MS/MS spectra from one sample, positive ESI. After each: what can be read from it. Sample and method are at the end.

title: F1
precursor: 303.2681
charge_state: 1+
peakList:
  81.0337: 92  # C5H5O+
  81.0700: 31  # C6H9+
  83.0862: 33  # C6H11+
  93.0702: 24  # C7H9+
  95.0853: 33  # C7H11+
  97.1006: 24  # C7H13+
  109.1015: 19  # C8H13+ (loss of C13H22O)
  119.0849: 24  # C9H11+ (loss of C12H24O)
  121.1012: 28  # C9H13+ (loss of C12H22O)
  133.1016: 27  # C10H13+ (loss of C11H22O)
  135.1162: 24  # C10H15+ (loss of C11H20O)
  159.1164: 19  # C12H15+ (loss of C9H20O)
  285.2588: 33  # C21H33+ (loss of H2O)
  303.2675: 100  # C21H35O+ precursor
-> The ion is C21H35O+. It comes off at 7.2 min.

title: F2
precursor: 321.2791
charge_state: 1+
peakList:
  79.0592: 9
  81.0715: 23
  95.0859: 25  # C7H11+
  97.1025: 16
  113.0593: 24  # C6H9O2+
  119.0861: 9  # C9H11+
  135.1166: 20  # C10H15+ (loss of C11H22O2)
  137.0966: 9  # C9H13O+ (loss of C12H24O)
  147.1178: 10
  149.1337: 9
  159.1156: 13  # C12H15+ (loss of C9H22O2)
  161.1314: 11  # C12H17+ (loss of C9H20O2)
  303.2692: 21  # C21H35O+ (loss of H2O)
  321.2794: 100  # C21H37O2+ precursor
-> The ion is C21H37O2+. It comes off at 7.3 min.
Ranked candidates for C21H36O2 [M+H]+: pregnanediol, CC(O)C1CCC2C3CCC4CC(O)CCC4(C)C3CCC12C, p=0.25 | CCC12CCC(C)(O)CC1CCC1C3CCC(O)C3(C)CCC12, p=0.12 | bolasterone m, CC1CC2CC(O)CCC2(C)C2CCC3(C)C(CCC3(C)O)C12, p=0.08 | COC1CCC2(C)C(CCC3C2CCC2(C)C3CCC2(C)O)C1, p=0.04 | something else, p=0.51

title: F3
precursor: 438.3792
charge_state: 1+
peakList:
  85.0994: 4
  89.0592: 19
  99.1127: 4
  133.0866: 28
  141.1631: 3
  183.2108: 4
  221.1410: 4
  239.1500: 24  # C10H23O6+ (loss of C13H29N)
  240.1550: 6
  271.2601: 4
  421.3527: 100  # C23H49O6+ (loss of NH3)
  422.3547: 21
  423.3598: 6
  438.3745: 5  # C23H52NO6+ precursor
-> C23H52NO6+; most likely C23H48O6 as [M+NH4]+. No structure assigned. It comes off at 6.8 min.
Ranked candidates for C23H48O6 [M+NH4]+: 2-[2-[2-[2-(2-tridecoxyethoxy)ethoxy]ethoxy]ethoxy]ethanol, CCCCCCCCCCCCCOCCOCCOCCOCCOCCO, p=0.37 | CCCCCCCCCCC(C)COCCOCCOCCOCCOCCO (in silico), p=0.03 | something else, p=0.60

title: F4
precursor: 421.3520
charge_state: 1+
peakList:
  85.1022: 9
  89.0599: 66
  99.1182: 11
  133.0861: 66
  141.1645: 7  # C10H21+
  151.0942: 10
  177.1103: 20
  183.2135: 9
  227.2401: 7
  239.1488: 83  # C10H23O6+ (loss of C13H26)
  240.1498: 7
  271.2632: 10  # C17H35O2+ (loss of C6H14O4)
  315.2916: 7
  421.3525: 100  # C23H49O6+ precursor
-> C23H49O6+; most likely C23H48O6 as [M+H]+. No structure assigned. It comes off at 6.8 min.
Ranked candidates for C23H48O6 [M+H]+: 2-[2-[2-[2-(2-tridecoxyethoxy)ethoxy]ethoxy]ethoxy]ethanol, CCCCCCCCCCCCCOCCOCCOCCOCCOCCO, p=0.46 | CC(C)CC(C)CC(C)CC(C)COCCOCCOCCOCCOCCO, p=0.04 | CC(C)CC(C)CCCC(C)CCOCCOCCOCCOCCOCCO, p=0.03 | something else, p=0.47

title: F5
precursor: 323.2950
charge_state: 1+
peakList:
  81.0324: 3  # C5H5O+
  81.0717: 3
  83.0852: 4  # C6H11+
  87.0439: 6  # C4H7O2+
  95.0861: 5  # C7H11+
  97.1001: 2  # C7H13+
  109.1012: 4  # C8H13+
  113.0602: 6  # C6H9O2+
  121.1015: 3  # C9H13+
  135.1137: 3
  261.2537: 2
  287.2680: 2
  305.2801: 2
  323.2957: 100  # C21H39O2+ precursor
-> The ion is C21H39O2+. It comes off at 7.1 min.

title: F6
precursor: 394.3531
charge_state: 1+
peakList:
  89.0596: 32
  107.0682: 9
  127.1468: 4
  133.0858: 24
  151.0940: 9
  177.1097: 13
  183.2110: 4  # C13H27+
  195.0854: 5
  195.1226: 61  # C8H19O5+ (loss of C13H29N)
  196.1232: 3
  377.3268: 100  # C21H45O5+ (loss of NH3)
  378.3302: 22
  379.3336: 5
  394.3561: 3  # C21H48NO5+ precursor
-> C21H48NO5+; most likely C21H44O5 as [M+NH4]+. No structure assigned. It comes off at 6.8 min.
Ranked candidates for C21H44O5 [M+NH4]+: 2-[2-[2-(2-tridecoxyethoxy)ethoxy]ethoxy]ethanol, CCCCCCCCCCCCCOCCOCCOCCOCCO, p=0.24 | 2-[2-[2-[2-(11-methyldodecoxy)ethoxy]ethoxy]ethoxy]ethanol, CC(C)CCCCCCCCCCOCCOCCOCCOCCO, p=0.10 | CCCCCCCCCC(C)CCOCCOCCOCCOCCO (in silico), p=0.03 | something else, p=0.63

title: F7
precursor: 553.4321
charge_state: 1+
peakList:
  85.1025: 16
  89.0596: 100  # C4H9O2+
  99.1173: 10  # C7H15+
  127.1482: 10  # C9H19+
  133.0850: 71  # C6H13O3+
  177.1118: 65  # C8H17O4+
  178.1167: 18
  183.2083: 13
  221.1415: 14
  271.2630: 14  # C17H35O2+
  283.1717: 10
  315.2916: 26
  371.2270: 48  # C16H35O9+ (loss of C13H26)
  553.4321: 96  # C29H61O9+ precursor
-> C29H61O9+; most likely C29H60O9 as [M+H]+. No structure assigned. It comes off at 6.8 min.
Ranked candidates for C29H60O9 [M+H]+: CCCCCCCCCCCCCOCCOCCOCCOCCOCCOCCOCCOCCO, p=0.36 | CC(C)CCCCCCCCCCOCCOCCOCCOCCOCCOCCOCCOCCO, p=0.05 | something else, p=0.59

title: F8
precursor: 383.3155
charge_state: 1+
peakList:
  81.0698: 70  # C6H9+
  95.0852: 34  # C7H11+
  107.0857: 46  # C8H11+
  109.1006: 40  # C8H13+
  111.1187: 28
  121.1018: 85  # C9H13+
  123.1154: 28
  135.1170: 52  # C10H15+
  161.1295: 21
  175.1472: 24  # C13H19+
  191.1800: 22  # C14H23+ (loss of C9H20O4)
  287.2734: 67  # C21H35+ (loss of C2H8O4)
  305.2835: 100  # C21H37O+ (loss of C2H6O3)
  365.3040: 49  # C23H41O3+ (loss of H2O)
-> C23H43O4+; most likely C23H42O4 as [M+H]+. No structure assigned. It comes off at 7.0 min.
Ranked candidates for C23H42O4 [M+H]+: 2,4-dihydroxyhenicosa-12,15-dienyl acetate, CCCCCC=CCC=CCCCCCCCC(O)CC(O)COC(C)=O, p=0.37 | something else, p=0.63

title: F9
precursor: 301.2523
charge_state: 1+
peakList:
  79.0548: 13  # C6H7+
  81.0336: 63  # C5H5O+
  81.0696: 18  # C6H9+
  93.0695: 16  # C7H9+
  95.0490: 77  # C6H7O+
  95.0858: 20  # C7H11+
  107.0498: 20  # C7H7O+ (loss of C14H26)
  109.1012: 9  # C8H13+ (loss of C13H20O)
  121.0646: 10  # C8H9O+ (loss of C13H24)
  121.1013: 18  # C9H13+ (loss of C12H20O)
  135.0805: 11  # C9H11O+ (loss of C12H22)
  135.1145: 10
  205.1578: 16  # C14H21O+ (loss of C7H12)
  301.2525: 100  # C21H33O+ precursor
-> The ion is C21H33O+. It comes off at 7.0 min.

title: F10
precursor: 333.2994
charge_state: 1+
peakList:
  79.0514: 9
  81.0727: 10
  89.0602: 78
  95.0854: 36  # C7H11+
  109.1014: 14  # C8H13+
  123.1209: 11
  127.1555: 9
  133.0843: 35
  149.0609: 51
  151.0967: 100  # C6H15O4+ (loss of C13H26)
  153.1638: 10  # C11H21+ (loss of C8H20O4)
  253.2511: 20  # C17H33O+ (loss of C2H8O3)
  275.2287: 9
  333.3026: 15  # C19H41O4+ precursor
-> C19H41O4+; most likely C19H40O4 as [M+H]+. No structure assigned. Class: Organooxygen compounds. It comes off at 6.8 min.
Ranked candidates for C19H40O4 [M+H]+: 2-[2-(2-tridecoxyethoxy)ethoxy]ethanol, CCCCCCCCCCCCCOCCOCCOCCO, p=0.38 | 2-[2-(2-tridecan-5-yloxyethoxy)ethoxy]ethanol, CCCCCCCCC(CCCC)OCCOCCOCCO, p=0.05 | 2-[2-(2-tridecan-6-yloxyethoxy)ethoxy]ethanol, CCCCCCCC(CCCCC)OCCOCCOCCO, p=0.04 | 2-[2-[2-(2-pentyloctoxy)ethoxy]ethoxy]ethanol, CCCCCCC(CCCCC)COCCOCCOCCO, p=0.04 | 2-[2-(2-tridecan-2-yloxyethoxy)ethoxy]ethanol, CCCCCCCCCCCC(C)OCCOCCOCCO, p=0.03 | something else, p=0.46

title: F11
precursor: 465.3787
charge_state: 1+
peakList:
  85.1015: 18  # C6H13+
  89.0598: 100
  99.1181: 10
  127.1489: 14  # C9H19+
  133.0860: 69
  177.1113: 36
  183.2095: 20  # C13H27+
  195.1199: 9
  239.1471: 9
  271.2658: 14
  283.1757: 78  # C12H27O7+ (loss of C13H26)
  284.1806: 14
  315.2928: 13
  465.3791: 82  # C25H53O7+ precursor
-> C25H53O7+; most likely C25H52O7 as [M+H]+. No structure assigned. It comes off at 6.8 min.
Ranked candidates for C25H52O7 [M+H]+: CCCCCCCCCCCCCOCCOCCOCCOCCOCCOCCO, p=0.34 | CC(C)CCCCCCCCCCOCCOCCOCCOCCOCCOCCO, p=0.13 | something else, p=0.53

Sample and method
Source: Homo sapiens
Acquired on: maXis
Preparation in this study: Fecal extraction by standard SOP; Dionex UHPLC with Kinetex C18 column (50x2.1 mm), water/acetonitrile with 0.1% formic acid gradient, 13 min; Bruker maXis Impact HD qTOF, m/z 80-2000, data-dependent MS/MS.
Material: feces
Dataset: Danone fermentation study
